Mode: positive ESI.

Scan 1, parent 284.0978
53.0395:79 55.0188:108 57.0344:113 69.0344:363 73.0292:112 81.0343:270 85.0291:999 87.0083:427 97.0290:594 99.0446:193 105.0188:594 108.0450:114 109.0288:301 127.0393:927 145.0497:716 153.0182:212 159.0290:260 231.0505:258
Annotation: C9H18NO9+; most likely C9H14O9 as [M+NH4]+. No structure assigned. (p = 0.97). Energy setting: 27.5.
Fragment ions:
53.0395 C4H5+
55.0188 C3H3O+
57.0344 C3H5O+
69.0344 C4H5O+
73.0292 C3H5O2+
81.0343 C5H5O+
85.0291 C4H5O2+
87.0083 C3H3O3+
97.0290 C5H5O2+
99.0446 C5H7O2+
105.0188 C3H5O4+
109.0288 C6H5O2+
127.0393 C6H7O3+
145.0497 C6H9O4+
153.0182 C7H5O4+
159.0290 C6H7O5+
231.0505 C9H11O7+
Ranked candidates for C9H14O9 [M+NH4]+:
O=C(O)CC(=O)OCC1OC(O)C(O)C(O)C1O, p=0.38
none of these, p=0.62

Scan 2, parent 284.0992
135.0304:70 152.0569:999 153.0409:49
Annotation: C10H14N5O5+; most likely C10H13N5O5 as [M+H]+. No structure assigned. (p = 1.00). Energy setting: 27.5.
Fragment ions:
135.0304 C5H3N4O+
152.0569 C5H6N5O+
153.0409 C5H5N4O2+
Ranked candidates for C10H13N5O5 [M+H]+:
Guanosine, Nc1nc2c(ncn2C2OC(CO)C(O)C2O)c(=O)[nH]1, p=0.43
none of these, p=0.57

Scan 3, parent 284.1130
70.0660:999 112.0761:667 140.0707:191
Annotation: Ion formula C13H18NO6+; adduct and structure open. Likely class: Carboxylic acids and derivatives. (p = 0.98). Energy setting: 27.5.
Fragment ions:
70.0660 C4H8N+
112.0761 C6H10NO+
140.0707 C7H10NO2+

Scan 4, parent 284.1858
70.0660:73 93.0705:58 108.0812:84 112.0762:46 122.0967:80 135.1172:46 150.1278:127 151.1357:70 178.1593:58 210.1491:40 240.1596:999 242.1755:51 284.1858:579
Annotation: Ion formula C15H26NO4+; adduct and structure open. (p = 0.98). Energy setting: 27.5.
Fragment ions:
70.0660 C4H8N+
93.0705 C7H9+
108.0812 C7H10N+
112.0762 C6H10NO+
122.0967 C8H12N+
135.1172 C10H15+
150.1278 C10H16N+
178.1593 C12H20N+
210.1491 C12H20NO2+
240.1596 C13H22NO3+
242.1755 C13H24NO3+
284.1858 C15H26NO4+ precursor

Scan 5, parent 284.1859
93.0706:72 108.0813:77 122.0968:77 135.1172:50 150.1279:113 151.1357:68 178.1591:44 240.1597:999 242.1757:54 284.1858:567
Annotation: Ion formula C15H26NO4+; adduct and structure open. (p = 0.98). Energy setting: 27.5.
Fragment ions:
93.0706 C7H9+
108.0813 C7H10N+
122.0968 C8H12N+
135.1172 C10H15+
150.1279 C10H16N+
178.1591 C12H20N+
240.1597 C13H22NO3+
242.1757 C13H24NO3+
284.1858 C15H26NO4+ precursor

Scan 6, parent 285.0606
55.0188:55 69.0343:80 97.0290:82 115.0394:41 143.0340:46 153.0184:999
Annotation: Ion formula C12H13O8+; adduct and structure open. (p = 1.00). Energy setting: 27.5.
Fragment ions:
55.0188 C3H3O+
69.0343 C4H5O+
97.0290 C5H5O2+
115.0394 C5H7O3+
143.0340 C6H7O4+
153.0184 C7H5O4+
Ranked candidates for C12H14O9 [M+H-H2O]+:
O=C(OCC1OC(O)C(O)C1O)c1cc(O)c(O)c(O)c1 (in silico), p=0.14
O=C(OC1C(O)OCC(O)C1O)c1cc(O)c(O)c(O)c1, p=0.07
O=C(OC1COC(O)C(O)C1O)c1cc(O)c(O)c(O)c1 (in silico), p=0.06
none of these, p=0.73

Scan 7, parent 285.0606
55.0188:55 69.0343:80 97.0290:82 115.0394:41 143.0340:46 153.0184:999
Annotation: Ion formula C12H13O8+; adduct and structure open. (p = 1.00). Energy setting: 27.5.
Fragment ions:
55.0188 C3H3O+
69.0343 C4H5O+
97.0290 C5H5O2+
115.0394 C5H7O3+
143.0340 C6H7O4+
153.0184 C7H5O4+
Ranked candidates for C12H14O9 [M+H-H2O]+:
O=C(OCC1OC(O)C(O)C1O)c1cc(O)c(O)c(O)c1 (in silico), p=0.14
O=C(OC1C(O)OCC(O)C1O)c1cc(O)c(O)c(O)c1, p=0.07
O=C(OC1COC(O)C(O)C1O)c1cc(O)c(O)c(O)c1 (in silico), p=0.06
none of these, p=0.73

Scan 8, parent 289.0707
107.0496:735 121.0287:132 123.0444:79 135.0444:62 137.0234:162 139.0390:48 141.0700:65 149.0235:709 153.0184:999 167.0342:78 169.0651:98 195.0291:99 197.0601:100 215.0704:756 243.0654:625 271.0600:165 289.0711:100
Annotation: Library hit: Dihydrokaempferol; C15H12O6; [M+H]+; O=C1c2c(O)cc(O)cc2OC(c2ccc(O)cc2)C1O. Energy setting: 27.5.
Fragment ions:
107.0496 C7H7O+
121.0287 C7H5O2+
123.0444 C7H7O2+
135.0444 C8H7O2+
139.0390 C7H7O3+
141.0700 C11H9+
149.0235 C8H5O3+
153.0184 C7H5O4+
167.0342 C8H7O4+
169.0651 C12H9O+
195.0291 C9H7O5+ (piece *C1Oc2cc(O)cc(O)c2C(=O)C1O)
197.0601 C13H9O2+
215.0704 C13H11O3+
243.0654 C14H11O4+
271.0600 C15H11O5+
289.0711 C15H13O6+ precursor

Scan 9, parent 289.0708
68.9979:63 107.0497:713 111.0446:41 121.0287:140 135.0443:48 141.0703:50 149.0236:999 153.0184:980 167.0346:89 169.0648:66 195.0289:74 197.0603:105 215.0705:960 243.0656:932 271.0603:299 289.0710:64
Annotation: Dihydrokaempferol, C15H12O6, [M+H]+, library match (level 2). SMILES O=C1c2c(O)cc(O)cc2OC(c2ccc(O)cc2)C1O. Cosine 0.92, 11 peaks. Energy setting: 27.5.
Fragment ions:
107.0497 C7H7O+
121.0287 C7H5O2+
135.0443 C8H7O2+
149.0236 C8H5O3+
153.0184 C7H5O4+
167.0346 C8H7O4+
195.0289 C9H7O5+ (piece *C1Oc2cc(O)cc(O)c2C(=O)C1O)
197.0603 C13H9O2+
215.0705 C13H11O3+
243.0656 C14H11O4+
271.0603 C15H11O5+
289.0710 C15H13O6+ precursor

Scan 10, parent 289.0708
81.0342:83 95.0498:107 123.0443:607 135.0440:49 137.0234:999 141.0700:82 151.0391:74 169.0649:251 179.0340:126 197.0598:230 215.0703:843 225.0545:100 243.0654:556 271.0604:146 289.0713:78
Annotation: Formula C15H12O6, ion [M+H]+. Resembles Fustin (O=C1c2ccc(O)cc2OC(c2ccc(O)c(O)c2)C1O) but not peak for peak; possibly an isomer. Energy setting: 27.5.
Fragment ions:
81.0342 C5H5O+
95.0498 C6H7O+
123.0443 C7H7O2+
135.0440 C8H7O2+
137.0234 C7H5O3+
141.0700 C11H9+
169.0649 C12H9O+
197.0598 C13H9O2+
215.0703 C13H11O3+
225.0545 C14H9O3+
243.0654 C14H11O4+
271.0604 C15H11O5+
289.0713 C15H13O6+ precursor

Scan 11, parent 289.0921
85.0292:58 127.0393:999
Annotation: Ion formula C12H17O8+; adduct and structure open. (p = 1.00). Energy setting: 27.5.
Fragment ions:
85.0292 C4H5O2+
127.0393 C6H7O3+

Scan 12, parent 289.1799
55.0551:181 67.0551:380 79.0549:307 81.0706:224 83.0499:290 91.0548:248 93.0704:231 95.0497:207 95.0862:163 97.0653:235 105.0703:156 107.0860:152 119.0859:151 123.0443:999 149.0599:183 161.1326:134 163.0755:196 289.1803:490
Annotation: Ion formula C18H25O3+; adduct and structure open. (p = 0.99). Energy setting: 27.5.
Fragment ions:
55.0551 C4H7+
67.0551 C5H7+
79.0549 C6H7+
81.0706 C6H9+
83.0499 C5H7O+
91.0548 C7H7+
93.0704 C7H9+
95.0497 C6H7O+
95.0862 C7H11+
97.0653 C6H9O+
105.0703 C8H9+
107.0860 C8H11+
119.0859 C9H11+
123.0443 C7H7O2+
149.0599 C9H9O2+
161.1326 C12H17+
163.0755 C10H11O2+
289.1803 C18H25O3+ precursor

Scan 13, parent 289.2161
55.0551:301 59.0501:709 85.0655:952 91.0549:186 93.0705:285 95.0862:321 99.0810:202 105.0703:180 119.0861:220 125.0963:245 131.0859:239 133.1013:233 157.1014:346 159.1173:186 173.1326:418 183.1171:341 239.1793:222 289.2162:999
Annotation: Ion formula C19H29O2+; adduct and structure open. (p = 1.00). Energy setting: 27.5.
Fragment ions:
55.0551 C4H7+
59.0501 C3H7O+
85.0655 C5H9O+
91.0549 C7H7+
93.0705 C7H9+
95.0862 C7H11+
99.0810 C6H11O+
105.0703 C8H9+
119.0861 C9H11+
125.0963 C8H13O+
131.0859 C10H11+
133.1013 C10H13+
157.1014 C12H13+
159.1173 C12H15+
173.1326 C13H17+
239.1793 C18H23+
289.2162 C19H29O2+ precursor

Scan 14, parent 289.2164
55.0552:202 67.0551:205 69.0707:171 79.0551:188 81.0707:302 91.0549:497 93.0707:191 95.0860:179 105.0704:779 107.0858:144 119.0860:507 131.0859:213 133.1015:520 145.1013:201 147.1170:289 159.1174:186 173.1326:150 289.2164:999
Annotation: Ion formula C19H29O2+; adduct and structure open. (p = 1.00). Energy setting: 27.5.
Fragment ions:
55.0552 C4H7+
67.0551 C5H7+
69.0707 C5H9+
79.0551 C6H7+
81.0707 C6H9+
91.0549 C7H7+
93.0707 C7H9+
95.0860 C7H11+
105.0704 C8H9+
107.0858 C8H11+
119.0860 C9H11+
131.0859 C10H11+
133.1015 C10H13+
145.1013 C11H13+
147.1170 C11H15+
159.1174 C12H15+
173.1326 C13H17+
289.2164 C19H29O2+ precursor

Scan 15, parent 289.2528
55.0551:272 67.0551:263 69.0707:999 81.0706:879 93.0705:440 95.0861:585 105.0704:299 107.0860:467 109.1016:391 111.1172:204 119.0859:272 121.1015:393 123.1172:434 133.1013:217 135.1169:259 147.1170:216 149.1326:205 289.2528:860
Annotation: Ion formula C20H33O+; adduct and structure open. (p = 1.00). Energy setting: 27.5.
Fragment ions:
55.0551 C4H7+
67.0551 C5H7+
69.0707 C5H9+
81.0706 C6H9+
93.0705 C7H9+
95.0861 C7H11+
105.0704 C8H9+
107.0860 C8H11+
109.1016 C8H13+
111.1172 C8H15+
119.0859 C9H11+
121.1015 C9H13+
123.1172 C9H15+
133.1013 C10H13+
135.1169 C10H15+
147.1170 C11H15+
149.1326 C11H17+
289.2528 C20H33O+ precursor

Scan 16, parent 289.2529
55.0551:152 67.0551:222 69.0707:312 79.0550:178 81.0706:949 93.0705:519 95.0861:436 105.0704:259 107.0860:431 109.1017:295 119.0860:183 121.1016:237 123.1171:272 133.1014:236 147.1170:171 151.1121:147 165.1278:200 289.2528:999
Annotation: Ion formula C20H33O+; adduct and structure open. (p = 1.00). Energy setting: 27.5.
Fragment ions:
55.0551 C4H7+
67.0551 C5H7+
69.0707 C5H9+
79.0550 C6H7+
81.0706 C6H9+
93.0705 C7H9+
95.0861 C7H11+
105.0704 C8H9+
107.0860 C8H11+
109.1017 C8H13+
119.0860 C9H11+
121.1016 C9H13+
123.1171 C9H15+
133.1014 C10H13+
147.1170 C11H15+
151.1121 C10H15O+
165.1278 C11H17O+
289.2528 C20H33O+ precursor

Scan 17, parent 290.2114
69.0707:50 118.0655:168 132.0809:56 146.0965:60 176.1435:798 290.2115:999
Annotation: Ion formula C18H28NO2+; adduct and structure open. Likely class: Pyridines and derivatives. (p = 0.99). Energy setting: 27.5.
Fragment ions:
69.0707 C5H9+
118.0655 C8H8N+
132.0809 C9H10N+
146.0965 C10H12N+
176.1435 C12H18N+
290.2115 C18H28NO2+ precursor

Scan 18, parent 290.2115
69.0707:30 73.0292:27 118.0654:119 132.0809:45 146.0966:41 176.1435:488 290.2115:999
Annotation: Ion formula C18H28NO2+; adduct and structure open. (p = 0.99). Energy setting: 27.5.
Fragment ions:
69.0707 C5H9+
73.0292 C3H5O2+
118.0654 C8H8N+
132.0809 C9H10N+
146.0966 C10H12N+
176.1435 C12H18N+
290.2115 C18H28NO2+ precursor

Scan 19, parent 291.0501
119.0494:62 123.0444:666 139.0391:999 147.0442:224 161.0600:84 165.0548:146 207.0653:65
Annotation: Formula C14H10O7 ([M+H]+), rings plus double bonds: 10. No structure assigned. Energy setting: 27.5.
Fragment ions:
119.0494 C8H7O+
123.0444 C7H7O2+
139.0391 C7H7O3+
147.0442 C9H7O2+
161.0600 C10H9O2+
207.0653 C11H11O4+

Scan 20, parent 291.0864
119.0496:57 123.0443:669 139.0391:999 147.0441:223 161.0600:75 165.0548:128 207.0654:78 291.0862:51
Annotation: Neutral formula C15H14O6 ([M+H]+); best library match epicatechin, SMILES Oc1ccc(C2Oc3cc(O)cc(O)c3CC2O)cc1O. Could also be 3`,4,4`,5,7-Pentahydroxyflavan (Oc1cc(O)c2c(c1)OC(c1ccc(O)c(O)c1)CC2O). Energy setting: 27.5.
Fragment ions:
119.0496 C8H7O+
123.0443 C7H7O2+
139.0391 C7H7O3+
147.0441 C9H7O2+
161.0600 C10H9O2+
165.0548 C9H9O3+
207.0654 C11H11O4+
291.0862 C15H15O6+ precursor

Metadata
Organism listed for the study: Toxicodendron succedaneum
Instrument: Q Exactive
Data set: Reference metabolome of Toxicodendron succedaneum, several tissues, redundant spectra removed
